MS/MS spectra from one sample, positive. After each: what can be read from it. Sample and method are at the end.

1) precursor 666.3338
    [81.071, 8] C6H9+
    [85.029, 42] C4H5O2+
    [87.008, 12] C3H3O3+
    [95.086, 21] C7H11+
    [97.029, 18] C5H5O2+
    [105.019, 82] C3H5O4+
    [105.070, 7] C8H9+
    [107.086, 12] C8H11+
    [109.029, 22] C6H5O2+
    [109.102, 28] C8H13+
    [119.086, 8] C9H11+
    [127.039, 71] C6H7O3+
    [133.101, 8] C10H13+
    [145.050, 38] C6H9O4+
    [147.117, 18] C11H15+
    [159.029, 6] C6H7O5+
    [161.133, 7] C12H17+
    [203.180, 100] C15H23+
    [213.040, 9] C9H9O6+
    [231.050, 36] C9H11O7+
    [249.061, 16] C9H13O8+
    [333.760, 7]
C30H52NO15+; most likely C30H48O15 as [M+NH4]+. No structure assigned. (p = 0.96). RT = 5.7 min

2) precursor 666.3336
    [81.070, 10] C6H9+
    [85.029, 24] C4H5O2+
    [95.086, 13] C7H11+
    [97.029, 11] C5H5O2+
    [105.019, 42] C3H5O4+
    [105.070, 5] C8H9+
    [107.086, 8] C8H11+
    [109.029, 13] C6H5O2+
    [109.101, 19] C8H13+
    [119.086, 5] C9H11+
    [121.102, 6] C9H13+
    [127.039, 37] C6H7O3+
    [145.050, 20] C6H9O4+
    [147.117, 16] C11H15+
    [159.029, 6] C6H7O5+
    [203.180, 100] C15H23+
    [213.039, 7] C9H9O6+
    [221.192, 5]
    [231.050, 23] C9H11O7+
    [249.060, 10] C9H13O8+
    [252.202, 5]
    [660.460, 5]
C30H52NO15+; most likely C30H48O15 as [M+NH4]+. No structure assigned. (p = 0.94). RT = 5.7 min

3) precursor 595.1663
    [295.061, 15] C17H11O5+
    [307.060, 15] C18H11O5+
    [325.071, 60] C18H13O6+
    [337.072, 27] C19H13O6+
    [349.071, 19]
    [355.082, 38] C19H15O7+
    [379.081, 73]
    [391.081, 29]
    [403.081, 28]
    [409.092, 57]
    [421.094, 35]
    [427.103, 56] C22H19O9+ (loss of C5H12O6)
    [439.104, 45]
    [457.114, 100] C23H21O10+ (loss of C4H10O5)
    [475.121, 22]
    [481.114, 33] C25H21O10+ (loss of C2H10O5)
    [499.124, 22] C25H23O11+ (loss of C2H8O4)
    [505.113, 14] C27H21O10+ (loss of H10O5)
    [511.127, 21] C26H23O11+ (loss of CH8O4)
    [523.122, 23] C27H23O11+ (loss of H8O4)
    [541.135, 25] C27H25O12+ (loss of 3 H2O)
    [559.146, 23] C27H27O13+ (loss of 2 H2O)
Neutral formula C27H30O15 ([M+H]+); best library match Vicenin 2, SMILES O=c1cc(-c2ccc(O)cc2)oc2c(C3OC(CO)C(O)C(O)C3O)c(O)c(C3OC(CO)C(O)C(O)C3O)c(O)c12. Could also be 5,7-dihydroxy-3-(4-hydroxyphenyl)-6,8-bis[3,4,5-trihydroxy-6-(hydroxymethyl)oxan-2-yl]chromen-4-one (O=c1c(-c2ccc(O)cc2)coc2c(C3OC(CO)C(O)C(O)C3O)c(O)c(C3OC(CO)C(O)C(O)C3O)c(O)c12). RT = 3.8 min

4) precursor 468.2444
    [85.029, 20] C4H5O2+
    [87.008, 4]
    [97.029, 6] C5H5O2+
    [99.045, 3]
    [105.019, 24] C3H5O4+
    [109.029, 10] C6H5O2+
    [127.039, 30] C6H7O3+
    [145.050, 15] C6H9O4+
    [149.132, 9] C11H17+
    [159.029, 3]
    [167.143, 35] C11H19O+
    [185.154, 100] C11H21O2+
    [189.039, 3]
    [203.165, 5] C11H23O3+
    [213.040, 4]
    [231.050, 12] C9H11O7+
    [249.061, 3]
C20H38NO11+; most likely C20H34O11 as [M+NH4]+. No structure assigned. (p = 0.99). RT = 5.4 min

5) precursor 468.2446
    [69.034, 2]
    [83.086, 2]
    [85.029, 24] C4H5O2+
    [87.008, 4] C3H3O3+
    [97.029, 7] C5H5O2+
    [99.044, 3]
    [105.019, 24] C3H5O4+
    [109.029, 14] C6H5O2+
    [127.039, 28] C6H7O3+
    [145.049, 13] C6H9O4+
    [149.133, 9] C11H17+
    [159.029, 3]
    [167.143, 34] C11H19O+
    [185.154, 100] C11H21O2+
    [189.040, 3]
    [203.165, 6] C11H23O3+
    [213.040, 5] C9H9O6+
    [231.050, 11] C9H11O7+
    [249.060, 3]
    [415.195, 2]
C20H38NO11+; most likely C20H34O11 as [M+NH4]+. No structure assigned. (p = 0.99). RT = 5.4 min

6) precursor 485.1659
    [57.035, 4] C3H5O+
    [59.918, 3]
    [71.050, 21] C4H7O+
    [82.923, 3]
    [85.029, 30] C4H5O2+
    [85.034, 4]
    [89.077, 3]
    [97.029, 3]
    [97.051, 3]
    [129.055, 13] C6H9O3+
    [138.005, 3]
    [145.029, 6] C9H5O2+
    [177.055, 100] C10H9O3+
    [220.056, 3]
    [259.726, 4]
    [333.682, 5]
    [333.723, 11]
    [339.107, 7] C16H19O8+ (loss of C6H10O4)
    [420.962, 4]
    [485.163, 5] C22H29O12+ precursor
Ion formula C22H29O12+; adduct and structure open. (p = 1.00). RT = 3.8 min

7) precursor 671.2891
    [91.966, 2]
    [120.001, 1]
    [188.227, 1]
    [305.072, 3] C8H17O12+
    [389.104, 2]
    [405.102, 6]
    [405.226, 3]
    [407.117, 6]
    [423.236, 7] C21H36NaO7+
    [433.095, 5] C15H22NaO13+
    [451.105, 4] C15H24NaO14+
    [567.279, 6]
    [579.246, 2]
    [585.288, 12] C27H46NaO12+ (loss of C3H2O3)
    [609.288, 25] C29H46NaO12+ (loss of CH2O3)
    [627.299, 69] C29H48NaO13+ (loss of CO2)
    [653.278, 34] C30H46NaO14+ (loss of H2O)
    [671.288, 100] C30H48NaO15+ precursor
C30H48NaO15+; most likely C30H48O15 as [M+Na]+. No structure assigned. (p = 0.93). RT = 5.7 min

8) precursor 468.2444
    [57.071, 5] C4H9+
    [69.034, 6] C4H5O+
    [83.086, 21] C6H11+
    [85.029, 37] C4H5O2+
    [87.008, 7] C3H3O3+
    [97.029, 12] C5H5O2+
    [97.102, 7] C7H13+
    [99.045, 4] C5H7O2+
    [105.019, 37] C3H5O4+
    [109.029, 23] C6H5O2+
    [127.039, 61] C6H7O3+
    [145.049, 28] C6H9O4+
    [149.133, 9] C11H17+
    [157.159, 13] C10H21O+
    [159.029, 9] C6H7O5+
    [167.143, 51] C11H19O+
    [185.154, 100] C11H21O2+
    [189.039, 4]
    [203.164, 30] C11H23O3+
    [213.040, 8] C9H9O6+
    [231.050, 21] C9H11O7+
    [249.060, 4] C9H13O8+
C20H38NO11+; most likely C20H34O11 as [M+NH4]+. No structure assigned. (p = 0.99). RT = 5.5 min

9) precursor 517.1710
    [69.034, 7] C4H5O+
    [75.965, 4]
    [127.039, 7] C6H7O3+
    [137.060, 45] C8H9O2+
    [162.068, 5]
    [170.074, 4]
    [201.055, 17] C12H9O3+
    [265.086, 5] C17H13O3+
    [277.087, 6] C18H13O3+
    [305.081, 31] C19H13O4+
    [307.096, 8] C19H15O4+
    [309.112, 6] C19H17O4+
    [316.315, 5]
    [325.107, 50] C19H17O5+ (loss of C7H12O6)
    [337.107, 100] C20H17O5+ (loss of C6H12O6)
    [355.118, 6] C20H19O6+ (loss of C6H10O5)
    [390.292, 4]
    [517.172, 5] C26H29O11+ precursor
Ion formula C26H29O11+; adduct and structure open. Class: 2-arylbenzofuran flavonoids. (p = 0.99). RT = 5.5 min

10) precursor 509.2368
    [62.036, 4]
    [72.969, 3]
    [127.888, 3]
    [243.047, 8] C8H12NaO7+
    [245.063, 8] C8H14NaO7+
    [261.182, 8] C15H26NaO2+
    [271.049, 4]
    [287.038, 56] C9H12NaO9+
    [289.053, 100] C9H14NaO9+
    [333.087, 6]
    [333.742, 6]
    [333.781, 9]
    [364.043, 4]
    [371.950, 4]
    [412.353, 4]
    [465.245, 8] C23H38NaO8+ (loss of CO2)
    [509.236, 77] C24H38NaO10+ precursor
C24H38NaO10+; most likely C24H38O10 as [M+Na]+. No structure assigned. (p = 0.95). RT = 6.0 min

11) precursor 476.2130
    [57.034, 17] C3H5O+
    [61.029, 11] C2H5O2+
    [69.034, 13] C4H5O+
    [73.029, 70] C3H5O2+
    [85.029, 45] C4H5O2+
    [97.029, 54] C5H5O2+
    [115.039, 67] C5H7O3+
    [124.052, 5]
    [127.039, 21] C6H7O3+
    [133.050, 20] C5H9O4+
    [133.064, 4] C9H9O+
    [137.060, 6] C8H9O2+
    [144.066, 8]
    [145.050, 35] C6H9O4+
    [150.076, 10] C5H12NO4+
    [162.076, 6] C6H12NO4+
    [163.060, 8] C6H11O5+
    [165.091, 100] C10H13O2+
    [180.087, 6] C6H14NO5+
    [223.060, 6] C11H11O5+
    [241.071, 8] C11H13O6+
    [259.079, 4]
C21H34NO11+; most likely C21H30O11 as [M+NH4]+. No structure assigned. Class: Organooxygen compounds. (p = 1.00). RT = 4.8 min.
Possible structures for C21H30O11 [M+NH4]+ (probability): 44% Gein, C=CCc1ccc(OC2OC(COC3OCC(O)C(O)C3O)C(O)C(O)C2O)c(OC)c1; 56% not listed

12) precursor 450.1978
    [57.034, 13] C3H5O+
    [61.029, 8] C2H5O2+
    [69.034, 10] C4H5O+
    [73.029, 56] C3H5O2+
    [85.029, 28] C4H5O2+
    [88.076, 5]
    [97.029, 41] C5H5O2+
    [107.050, 8] C7H7O+
    [115.039, 66] C5H7O3+
    [127.039, 19] C6H7O3+
    [133.050, 15] C5H9O4+
    [139.076, 100] C8H11O2+
    [144.065, 6]
    [145.050, 28] C6H9O4+
    [150.076, 5]
    [162.077, 5]
    [180.087, 5]
    [235.096, 5]
    [241.071, 7] C11H13O6+
    [287.055, 5]
    [288.057, 5]
    [333.731, 6]
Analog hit: Gaultherin | COC(=O)c1ccccc1OC1OC(COC2OCC(O)C(O)C2O)C(O)C(O)C1O | [M+NH4]+ | delta -13.9793 | +H2 -O. 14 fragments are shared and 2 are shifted. So [M+NH4]+ of C19H28O11. Suggests a carbonyl reduced to CH2. The scaffold is a hypothesis. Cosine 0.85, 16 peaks. RT = 4.2 min

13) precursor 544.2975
    [57.071, 3]
    [64.068, 2]
    [82.929, 2]
    [83.086, 14] C6H11+
    [85.029, 6] C4H5O2+
    [97.102, 7] C7H13+
    [127.040, 3]
    [139.146, 2]
    [145.050, 9] C6H9O4+
    [149.132, 6] C11H17+
    [157.159, 9] C10H21O+
    [167.143, 39] C11H19O+
    [180.087, 3]
    [185.154, 100] C11H21O2+
    [203.164, 49] C11H23O3+
    [329.181, 2]
    [333.703, 5]
    [333.745, 9]
    [501.054, 3]
C23H46NO13+; most likely C23H42O13 as [M+NH4]+. No structure assigned. (p = 0.99). RT = 4.5 min

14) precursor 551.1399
    [69.034, 3]
    [85.029, 12] C4H5O2+
    [97.029, 3]
    [105.019, 4]
    [109.029, 6] C6H5O2+
    [127.039, 11] C6H7O3+
    [145.050, 4] C6H9O4+
    [153.019, 17] C7H5O4+
    [159.029, 5] C6H7O5+
    [171.029, 5] C7H7O5+
    [177.055, 5] C10H9O3+
    [179.035, 3]
    [195.029, 14] C9H7O5+
    [219.028, 2]
    [261.040, 9] C13H9O6+
    [303.054, 3]
    [303.086, 100] C16H15O6+
    [327.086, 5] C18H15O6+
    [345.101, 2]
    [369.096, 4]
    [383.061, 3]
    [411.111, 3]
C25H27O14+; most likely C25H26O14 as [M+H]+. No structure assigned. Class: Flavonoids. (p = 0.94). RT = 5.3 min.
Possible structures for C25H26O14 [M+H]+ (probability): 19% COc1ccc(C2CC(=O)c3c(O)cc(OC4OC(COC(=O)CC(=O)O)C(O)C(O)C4O)cc3O2)cc1O (in silico); 81% not listed

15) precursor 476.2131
    [57.034, 16] C3H5O+
    [61.029, 8] C2H5O2+
    [69.034, 12] C4H5O+
    [73.029, 73] C3H5O2+
    [85.029, 36] C4H5O2+
    [97.029, 50] C5H5O2+
    [115.039, 66] C5H7O3+
    [127.039, 21] C6H7O3+
    [133.050, 16] C5H9O4+
    [133.065, 4]
    [137.060, 9] C8H9O2+
    [144.065, 5]
    [145.050, 31] C6H9O4+
    [150.077, 5] C5H12NO4+
    [162.076, 5] C6H12NO4+
    [163.060, 7] C6H11O5+
    [165.091, 100] C10H13O2+
    [180.087, 6] C6H14NO5+
    [223.060, 4] C11H11O5+
    [241.071, 6] C11H13O6+
    [259.081, 4] C11H15O7+
    [261.112, 4]
C21H34NO11+; most likely C21H30O11 as [M+NH4]+. No structure assigned. Class: Organooxygen compounds. (p = 1.00). RT = 4.8 min.
Possible structures for C21H30O11 [M+NH4]+ (probability): 44% Gein, C=CCc1ccc(OC2OC(COC3OCC(O)C(O)C3O)C(O)C(O)C2O)c(OC)c1; 56% not listed

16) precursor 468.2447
    [69.034, 6] C4H5O+
    [81.034, 6] C5H5O+
    [83.086, 18] C6H11+
    [85.029, 51] C4H5O2+
    [87.008, 10] C3H3O3+
    [97.029, 13] C5H5O2+
    [97.102, 5] C7H13+
    [99.045, 5] C5H7O2+
    [105.019, 47] C3H5O4+
    [109.029, 30] C6H5O2+
    [127.039, 83] C6H7O3+
    [145.050, 29] C6H9O4+
    [149.133, 10] C11H17+
    [157.159, 13] C10H21O+
    [159.029, 11] C6H7O5+
    [167.143, 48] C11H19O+
    [185.154, 100] C11H21O2+
    [203.164, 27] C11H23O3+
    [213.040, 13] C9H9O6+
    [231.050, 25] C9H11O7+
    [293.175, 7] C17H25O4+ (loss of C3H13NO7)
    [415.196, 5] C20H31O9+ (loss of 2 H2O + NH3)
C20H38NO11+; most likely C20H34O11 as [M+NH4]+. No structure assigned. (p = 0.98). RT = 5.5 min

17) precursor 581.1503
    [127.039, 4]
    [153.018, 40] C7H5O4+
    [171.029, 9] C7H7O5+
    [179.034, 30] C9H7O4+
    [181.086, 8] C10H13O3+
    [195.030, 4]
    [207.065, 22] C11H11O4+
    [261.040, 2]
    [315.087, 9] C17H15O6+
    [333.097, 100] C17H17O7+
Ion formula C26H29O15+; adduct and structure open. (p = 0.94). RT = 5.1 min

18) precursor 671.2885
    [389.107, 7]
    [405.101, 3]
    [407.117, 3]
    [423.234, 2]
    [433.094, 4]
    [465.246, 2]
    [567.277, 4] C27H44NaO11+ (loss of C3H4O4)
    [585.288, 9] C27H46NaO12+ (loss of C3H2O3)
    [609.289, 21] C29H46NaO12+ (loss of CH2O3)
    [627.299, 100] C29H48NaO13+ (loss of CO2)
    [653.279, 14] C30H46NaO14+ (loss of H2O)
    [671.288, 97] C30H48NaO15+ precursor
C30H48NaO15+; most likely C30H48O15 as [M+Na]+. No structure assigned. (p = 0.93). RT = 5.7 min

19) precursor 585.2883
    [82.889, 3]
    [363.003, 3]
    [363.089, 5] C12H20NaO11+
    [365.107, 18]
    [395.761, 3]
    [405.225, 43] C21H34NaO6+ (loss of C6H12O6)
    [477.319, 3]
    [502.596, 3]
    [585.287, 100] C27H46NaO12+ precursor
C27H46NaO12+; most likely C27H46O12 as [M+Na]+. No structure assigned. (p = 0.98). RT = 5.3 min

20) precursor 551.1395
    [85.029, 3]
    [127.039, 3]
    [151.075, 3]
    [153.018, 33] C7H5O4+
    [171.029, 12] C7H7O5+
    [177.055, 5] C10H9O3+
    [179.034, 6] C9H7O4+
    [303.086, 100] C16H15O6+
C25H27O14+; most likely C25H26O14 as [M+H]+. No structure assigned. (p = 0.99). RT = 5.2 min.
Possible structures for C25H26O14 [M+H]+ (probability): 19% COc1ccc(C2CC(=O)c3c(O)cc(OC4OC(COC(=O)CC(=O)O)C(O)C(O)C4O)cc3O2)cc1O (in silico); 81% not listed

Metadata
Organism: Harpagophytum procumbens
Instrument: Orbitrap Fusion
Setting: botanical garden, adult live plants
Material: flower
Project: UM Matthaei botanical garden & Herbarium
Keywords: Plant peptides
